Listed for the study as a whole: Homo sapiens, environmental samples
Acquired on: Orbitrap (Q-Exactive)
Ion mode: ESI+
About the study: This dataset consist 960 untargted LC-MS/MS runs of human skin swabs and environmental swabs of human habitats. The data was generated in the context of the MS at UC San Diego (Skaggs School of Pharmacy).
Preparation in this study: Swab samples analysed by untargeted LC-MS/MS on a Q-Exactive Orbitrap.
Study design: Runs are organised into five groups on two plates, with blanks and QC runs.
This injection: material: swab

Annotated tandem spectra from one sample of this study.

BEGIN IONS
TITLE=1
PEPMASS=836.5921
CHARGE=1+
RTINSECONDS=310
273.2417 4
229.2158 6 C14H29O2+
221.1379 3
185.1897 4
177.1119 17 C8H17O4+
175.0962 3
161.1169 3
141.1636 4
134.0892 3
133.0858 52
131.0702 5 C6H11O3+
117.0911 11 C6H13O2+
99.1170 3
90.0634 4
89.0601 100 C4H9O2+
87.0445 15 C4H7O2+
85.1016 22 C6H13+
83.0860 3
END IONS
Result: C40H86NO16+; most likely C40H82O16 as [M+NH4]+. No structure assigned. Class: Organooxygen compounds. (p = 0.99).
Ranked candidates for C40H82O16 [M+NH4]+: 43% CCCCCCCCCCOCCOCCOCCOCCOCCOCCOCCOCCOCCOCCOCCOCCOCCOCCOCCO; 57% not listed

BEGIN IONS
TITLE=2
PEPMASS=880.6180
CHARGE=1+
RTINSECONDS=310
880.6180 3 precursor
273.2422 4
229.2157 6 C14H29O2+
221.1378 4
185.1895 3
177.1118 18 C8H17O4+
175.0963 3
161.1170 3
141.1634 4
134.0892 3
133.0858 52
131.0702 5 C6H11O3+
117.0911 13 C6H13O2+
90.0634 4
89.0601 100 C4H9O2+
87.0445 17 C4H7O2+
85.1016 21 C6H13+
83.0860 3
END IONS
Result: C42H90NO17+; most likely C42H86O17 as [M+NH4]+. No structure assigned. (p = 0.95).
Ranked candidates for C42H86O17 [M+NH4]+: 30% CCCCCCCCCCOCCOCCOCCOCCOCCOCCOCCOCCOCCOCCOCCOCCOCCOCCOCCOCCO; 70% not listed

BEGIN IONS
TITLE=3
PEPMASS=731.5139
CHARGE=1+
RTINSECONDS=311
229.2157 3
185.1897 2
177.1119 11 C8H17O4+
141.1636 3
134.0892 3
133.0858 45
131.0702 4
117.0911 10 C6H13O2+
99.1171 2
90.0634 4
89.0601 100 C4H9O2+
87.0445 13 C4H7O2+
85.1017 22 C6H13+
83.0860 3
END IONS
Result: Composition C36H75O14+; not identified further. (p = 0.95)

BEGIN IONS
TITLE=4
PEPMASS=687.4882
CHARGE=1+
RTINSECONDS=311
229.2160 3
185.1899 3
177.1119 13 C8H17O4+
141.1636 3
134.0892 3
133.0859 47
131.0702 3
117.0911 10 C6H13O2+
99.1171 2
90.0634 5
89.0601 100 C4H9O2+
87.0445 11 C4H7O2+
85.1017 23 C6H13+
83.0860 3
END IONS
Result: Composition C34H71O13+; not identified further. (p = 0.96)

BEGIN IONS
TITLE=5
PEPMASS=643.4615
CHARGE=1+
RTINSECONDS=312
229.2158 3
185.1896 2
177.1119 12 C8H17O4+
141.1635 3
134.0891 3
133.0858 45
131.0702 3
117.0911 8 C6H13O2+
99.1171 2
90.0634 5
89.0601 100 C4H9O2+
87.0445 9 C4H7O2+
85.1016 22 C6H13+
83.0860 3
END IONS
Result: Composition C32H67O12+; not identified further. Class: Organooxygen compounds. (p = 0.98)

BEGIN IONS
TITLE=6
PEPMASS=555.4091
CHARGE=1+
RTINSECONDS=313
229.2160 3
185.1898 3
177.1119 12 C8H17O4+
141.1635 3
134.0891 3
133.0858 47
117.0911 6 C6H13O2+
99.1171 2
90.0634 5
89.0601 100 C4H9O2+
87.0445 6 C4H7O2+
85.1017 24 C6H13+
83.0860 3
END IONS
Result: Composition C28H59O10+; not identified further. (p = 1.00)

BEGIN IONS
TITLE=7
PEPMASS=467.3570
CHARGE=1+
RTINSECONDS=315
327.2008 2
229.2157 2
185.1900 2
177.1119 10 C8H17O4+
141.1636 3
134.0893 4
133.0859 44
117.0911 4
99.1171 2
90.0635 5
89.0602 100 C4H9O2+
87.0445 4
85.1017 23 C6H13+
83.0860 3
END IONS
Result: Composition C24H51O8+; not identified further. Class: Organooxygen compounds. (p = 1.00)

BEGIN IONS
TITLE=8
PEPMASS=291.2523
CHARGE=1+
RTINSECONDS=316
152.0996 2
151.0963 29 C6H15O4+ (C10H20 lost)
149.0231 3
133.0858 18
107.0705 5 C4H11O3+ (C12H24O lost)
90.0634 5
89.0601 100
85.1016 25 C6H13+
83.0861 2
END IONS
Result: Composition C16H35O4+; not identified further. (p = 1.00)

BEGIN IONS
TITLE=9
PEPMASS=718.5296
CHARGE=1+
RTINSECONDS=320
718.5299 3 precursor
701.5067 2
287.2576 5 C17H35O3+
243.2316 7 C15H31O2+
221.1382 4 C10H21O5+
199.2053 3
177.1119 19 C8H17O4+
155.1791 4
134.0892 4
133.0859 55
131.0702 3
117.0911 10 C6H13O2+
99.1171 4
97.1015 4
90.0634 4
89.0602 100 C4H9O2+
87.0445 11 C4H7O2+
85.1017 18 C6H13+
END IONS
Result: C35H76NO13+; most likely C35H72O13 as [M+NH4]+. No structure assigned. Class: Organooxygen compounds. (p = 0.97).
Ranked candidates for C35H72O13 [M+NH4]+: 48% CCCCCCCCCCCOCCOCCOCCOCCOCCOCCOCCOCCOCCOCCOCCOCCO; 52% not listed

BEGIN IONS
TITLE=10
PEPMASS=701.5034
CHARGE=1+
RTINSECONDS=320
243.2314 2
228.2036 5
227.2002 58 C14H27O2+
177.1119 13 C8H17O4+
155.1792 3
134.0892 3
133.0859 47
131.0703 3
117.0911 8 C6H13O2+
99.1171 3
97.1015 3
90.0634 5
89.0601 100 C4H9O2+
87.0445 12 C4H7O2+
85.1017 18 C6H13+
END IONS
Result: Composition C35H73O13+; not identified further. Class: Organooxygen compounds. (p = 0.99)

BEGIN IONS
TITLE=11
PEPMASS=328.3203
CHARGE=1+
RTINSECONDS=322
328.3204 100 precursor
268.2635 1
105.0743 1
104.0709 24 C4H10NO2+
102.0550 1
100.0760 1
99.0920 1
89.0601 1
85.1016 2 C6H13+
END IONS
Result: Composition C20H42NO2+; not identified further. (p = 0.99).
Ranked candidates for C20H41NO2 [M+H]+: 43% carboxymethyl-hexadecyl-dimethylazanium, CCCCCCCCCCCCCCCC[N+](C)(C)CC(=O)[O-]; 57% not listed

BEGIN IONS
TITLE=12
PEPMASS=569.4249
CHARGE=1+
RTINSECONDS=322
243.2314 2
228.2035 3
227.2001 30 C14H27O2+
177.1119 12 C8H17O4+
155.1792 3
134.0891 4
133.0858 48
117.0911 6 C6H13O2+
99.1171 3
97.1015 3
90.0634 5
89.0601 100 C4H9O2+
87.0445 6 C4H7O2+
85.1016 19 C6H13+
END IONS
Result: Composition C29H61O10+; not identified further. Class: Organooxygen compounds. (p = 0.96)

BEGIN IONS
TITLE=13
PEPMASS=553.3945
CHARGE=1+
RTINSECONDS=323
228.2035 18
227.2001 100 C14H27O2+
133.0858 5
89.0601 10 C4H9O2+
END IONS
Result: Composition C28H57O10+; not identified further. (p = 0.99)

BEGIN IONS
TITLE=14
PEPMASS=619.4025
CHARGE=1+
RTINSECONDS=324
619.4018 100 precursor
419.2246 2 C18H36NaO9+
227.1268 1
189.1118 1 C9H17O4+
177.1121 2 C8H17O4+
134.0891 1
133.0858 5
125.0961 1 C8H13O+
121.0648 1 C8H9O+
109.1013 1 C8H13+
107.0857 1 C8H11+
97.1015 1 C7H13+
95.0868 1
90.0634 1
89.0601 10 C4H9O2+
87.0444 1 C4H7O2+
85.1016 1 C6H13+
81.0705 1 C6H9+
END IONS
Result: C30H60NaO11+; most likely C30H60O11 as [M+Na]+. No structure assigned. This ion alone may not settle the call. (p = 0.91)

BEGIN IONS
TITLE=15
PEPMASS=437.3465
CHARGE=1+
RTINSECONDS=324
283.1747 6 C12H27O7+ (C11H22 lost)
243.2311 2
239.1483 3
227.2001 11 C14H27O2+
177.1119 10 C8H17O4+
134.0892 4
133.0858 43
117.0911 2
99.1171 3
97.1015 2
90.0634 5
89.0601 100 C4H9O2+
87.0444 3
85.1016 18 C6H13+
END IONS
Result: C23H49O7+; most likely C23H48O7 as [M+H]+. No structure assigned. (p = 0.99).
Ranked candidates for C23H48O7 [M+H]+: 47% CCCCCCCCCCCOCCOCCOCCOCCOCCOCCO; 53% not listed

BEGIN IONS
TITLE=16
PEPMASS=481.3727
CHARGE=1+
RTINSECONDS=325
327.2009 3
283.2622 2
243.2314 2
228.2035 3
227.2002 39 C14H27O2+
177.1119 12 C8H17O4+
155.1791 3
134.0892 3
133.0858 49
117.0911 4
99.1172 3
97.1016 4
90.0635 5
89.0601 100 C4H9O2+
87.0445 3
85.1016 18 C6H13+
END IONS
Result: C25H53O8+; most likely C25H52O8 as [M+H]+. No structure assigned. (p = 0.93).
Ranked candidates for C25H52O8 [M+H]+: 34% CCCCCCCCCCCOCCOCCOCCOCCOCCOCCOCCO; 66% not listed

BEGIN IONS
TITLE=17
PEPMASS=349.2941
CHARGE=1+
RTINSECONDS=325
349.2942 5 precursor
196.1258 3
195.1224 27 C8H19O5+ (C11H22 lost)
177.1119 7
151.0963 6 C6H15O4+ (C13H26O lost)
134.0892 3
133.0858 37
107.0705 6 C4H11O3+
99.1171 2
97.1015 2
90.0634 5
89.0601 100
85.1016 18 C6H13+
END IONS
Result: Composition C19H41O5+; not identified further. (p = 1.00)

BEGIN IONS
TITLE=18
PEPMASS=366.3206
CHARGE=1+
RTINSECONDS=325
350.2977 11
349.2942 37 C19H41O5+ (NH3 lost)
243.2313 3
196.1259 6
195.1225 56 C8H19O5+ (C11H25N lost)
177.1119 11
151.0963 7 C6H15O4+
134.0892 4
133.0859 46
126.0549 3
107.0705 7 C4H11O3+
97.1015 2
90.0634 6
89.0601 100
85.1016 18 C6H13+
END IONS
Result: C19H44NO5+; most likely C19H40O5 as [M+NH4]+. No structure assigned. (p = 0.99).
Ranked candidates for C19H40O5 [M+NH4]+: 49% 2-[2-[2-(2-undecoxyethoxy)ethoxy]ethoxy]ethanol, CCCCCCCCCCCOCCOCCOCCOCCO; 51% not listed

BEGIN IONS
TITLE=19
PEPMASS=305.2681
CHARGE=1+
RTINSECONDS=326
152.0998 3
151.0963 34 C6H15O4+ (C11H22 lost)
133.0859 18
107.0705 5 C4H11O3+ (C13H26O lost)
91.0546 2
90.0634 5
89.0602 100
85.1017 19 C6H13+
END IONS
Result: Composition C17H37O4+; not identified further. (p = 1.00)

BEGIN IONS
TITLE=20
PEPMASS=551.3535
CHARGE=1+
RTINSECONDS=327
551.3552 100 precursor
473.3440 1
465.2450 2 C23H38NaO8+ (C6H14 lost)
309.2780 1
227.2001 13 C14H27O2+
215.1272 2 C11H19O4+
199.0940 2 C8H16NaO4+
177.1120 1
171.0626 1 C6H12NaO4+
155.0678 1 C6H12NaO3+
133.0858 4
129.0546 1 C6H9O3+
127.0367 1 C4H8NaO3+
111.0417 1 C4H8NaO2+
95.0859 1 C7H11+
89.0601 6
87.0445 3 C4H7O2+
85.1016 2 C6H13+
END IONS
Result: C29H52NaO8+; most likely C29H52O8 as [M+Na]+. No structure assigned. (p = 0.94).
Ranked candidates for C29H52O8 [M+Na]+: 49% CCCCCCC(C)(C)c1ccc(OCCOCCOCCOCCOCCOCCOCCO)cc1; 4% CCC(C)(C)CC(C)(C)c1ccc(OCCOCCOCCOCCOCCOCCOCCO)cc1 (in silico); 47% not listed

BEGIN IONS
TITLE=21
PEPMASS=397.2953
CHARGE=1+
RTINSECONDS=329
299.1613 20
296.2943 12
271.1534 61 C14H23O5+ (C9H18 lost)
209.1168 13 C12H17O3+ (C11H24O2 lost)
199.0727 45
165.0908 52 C10H13O2+
133.0858 44
125.0961 12 C8H13O+
121.0648 100 C8H9O+
109.1014 19 C8H13+
101.0964 16 C6H13O+
97.1015 12 C7H13+
95.0859 14 C7H11+
93.0702 19 C7H9+
89.0601 93
85.1016 32 C6H13+
83.0860 20 C6H11+
81.0704 15 C6H9+
END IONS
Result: C23H41O5+; most likely C23H40O5 as [M+H]+. No structure assigned. (p = 0.96).
Ranked candidates for C23H40O5 [M+H]+: 29% nonoxynol 4, CCCCCCCCCc1ccc(OCCOCCOCCOCCO)cc1; 12% CCCCCCC(C)(C)c1ccc(OCCOCCOCCOCCO)cc1; 59% not listed

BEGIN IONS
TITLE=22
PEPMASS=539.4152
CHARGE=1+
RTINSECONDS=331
257.2473 3
177.1119 13 C8H17O4+
134.0892 3
133.0859 48
117.0911 6 C6H13O2+
111.1170 2
99.1172 3
97.1015 4
90.0634 5
89.0602 100 C4H9O2+
87.0445 5 C4H7O2+
85.1017 17 C6H13+
83.0860 2
END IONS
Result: Composition C28H59O9+; not identified further. (p = 0.95)

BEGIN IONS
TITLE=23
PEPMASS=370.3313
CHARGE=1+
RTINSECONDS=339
370.3313 16 precursor
354.3272 3
353.3236 29
352.3204 99 C22H42NO2+ (H2O lost)
325.3287 7
324.3254 24 C21H42NO+ (CH2O2 lost)
283.2625 3
268.2631 6 C17H34NO+ (C5H10O2 lost)
201.2404 16
200.2370 100 C13H30N+ (C9H14O3 lost)
198.2214 8 C13H28N+ (C9H16O3 lost)
153.0908 6 C9H13O2+
135.0803 4 C9H11O+
125.0961 8 C8H13O+
109.1013 2
107.0857 9 C8H11+
97.1015 2
79.0547 3
END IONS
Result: C22H44NO3+; most likely C22H43NO3 as [M+H]+. No structure assigned. (p = 0.98)

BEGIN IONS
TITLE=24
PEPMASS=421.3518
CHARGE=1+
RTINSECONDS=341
421.3518 3 precursor
377.3258 4
255.2314 16
239.1485 12 C10H23O6+ (C13H26 lost)
195.1224 6 C8H19O5+
180.9895 2
177.1119 8
151.0964 4 C6H15O4+
134.0892 4
133.0859 46
107.0705 3
97.1015 2 C7H13+
90.0634 4
89.0601 100
87.0445 3 C4H7O2+
85.1017 16 C6H13+
83.0860 2 C6H11+
END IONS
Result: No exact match. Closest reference: Laureth-5, CCCCCCCCCCCCOCCOCCOCCOCCOCCO ([M+H]+ 407.3367), shifted by +14.0157 (+CH2). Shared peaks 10, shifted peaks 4. That gives C23H48O6 ([M+H]+). The formula is firmer than the structure.

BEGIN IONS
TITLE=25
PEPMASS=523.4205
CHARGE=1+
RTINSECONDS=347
480.3964 3
479.3935 12 C26H55O7+ (C2H4O lost)
285.2784 4 C18H37O2+
283.1747 8 C12H27O7+
177.1119 14
134.0892 4
133.0859 54
117.0911 4 C6H13O2+
111.1170 3
97.1015 4
90.0635 5
89.0602 100
87.0445 8 C4H7O2+
85.1017 17 C6H13+
83.0860 4
END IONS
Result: C28H59O8+; most likely C28H58O8 as [M+H]+. No structure assigned. (p = 0.98).
Ranked candidates for C28H58O8 [M+H]+: 47% CCCCCCCCCCCCCCOCCOCCOCCOCCOCCOCCOCCO; 53% not listed

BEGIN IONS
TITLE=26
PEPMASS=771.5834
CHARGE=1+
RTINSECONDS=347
447.3456 10
284.2665 14
283.2627 100 C18H35O2+
175.1334 6 C9H19O3+
174.1568 7
173.1535 60 C10H21O2+
171.1378 16 C10H19O2+
157.1222 10 C9H17O2+
133.0859 18
117.0912 43 C6H13O2+
115.1119 35 C7H15O+
115.0754 7 C6H11O2+
103.0393 14 C4H7O3+
101.0964 7 C6H13O+
97.1015 8 C7H13+
89.0602 37 C4H9O2+
87.0445 16 C4H7O2+
85.1017 8 C6H13+
END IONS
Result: Composition C40H83O13+; not identified further. This ion alone may not settle the call. (p = 0.94)

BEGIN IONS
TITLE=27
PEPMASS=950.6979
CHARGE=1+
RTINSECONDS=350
950.7002 3 precursor
447.3465 4
299.2939 4
221.1379 3
177.1119 20 C8H17O4+
175.0963 3
161.1170 3
134.0891 3
133.0859 55
131.0703 5 C6H11O3+
117.0911 13 C6H13O2+
111.1170 3
97.1015 5 C7H13+
90.0635 4
89.0602 100 C4H9O2+
87.0445 18 C4H7O2+
85.1017 15 C6H13+
83.0860 4 C6H11+
END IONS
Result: C47H100NO17+; most likely C47H96O17 as [M+NH4]+. No structure assigned. Class: Organooxygen compounds. (p = 0.96).
Ranked candidates for C47H96O17 [M+NH4]+: 29% CCCCCCCCCCCCCCCOCCOCCOCCOCCOCCOCCOCCOCCOCCOCCOCCOCCOCCOCCOCCOCCO; 71% not listed

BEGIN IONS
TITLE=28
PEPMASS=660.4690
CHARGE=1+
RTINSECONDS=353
625.4301 35 C35H61O9+ (H2O + NH3 lost)
483.3671 34 C28H51O6+ (C7H15NO4 lost)
469.3517 24 C27H49O6+ (C8H17NO4 lost)
455.3356 26 C26H47O6+
387.2005 50 C19H31O8+
369.1899 50
227.1273 100 C12H19O4+
213.1117 64 C11H17O4+
199.0961 44 C10H15O4+
189.1147 34 C12H15NO+•
175.0961 28 C8H15O4+
143.0701 38 C7H11O3+
133.0858 23
125.0960 33 C8H13O+
111.0805 18 C7H11O+
97.1015 24 C7H13+
89.0601 41
83.0860 34 C6H11+
END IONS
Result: Composition C35H66NO10+; not identified further. (p = 1.00)

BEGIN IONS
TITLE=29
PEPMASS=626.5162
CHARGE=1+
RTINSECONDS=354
626.5200 13 precursor
581.4612 5 C31H65O9+ (C2H7N lost)
371.2273 4 C16H35O9+
285.2779 4 C18H37O2+
284.2659 14
283.2626 62 C18H35O2+
177.1119 21
133.0858 58
131.0702 6 C6H11O3+
117.0911 16 C6H13O2+
115.0754 4 C6H11O2+
103.0392 6 C4H7O3+
97.1015 7 C7H13+
89.0601 100
88.0478 4
87.0445 82 C4H7O2+
85.1016 20 C6H13+
83.0860 5 C6H11+
END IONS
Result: C33H72NO9+; most likely C33H68O9 as [M+NH4]+. No structure assigned. Class: Organooxygen compounds. (p = 0.97).
Ranked candidates for C33H68O9 [M+NH4]+: 44% CCCCCCCCCCCCCCCCCOCCOCCOCCOCCOCCOCCOCCOCCO; 3% CCCCCCCCCCCCCCCOCCOCCOCCOCCOCCOCCOCCOCCOCC; 53% not listed
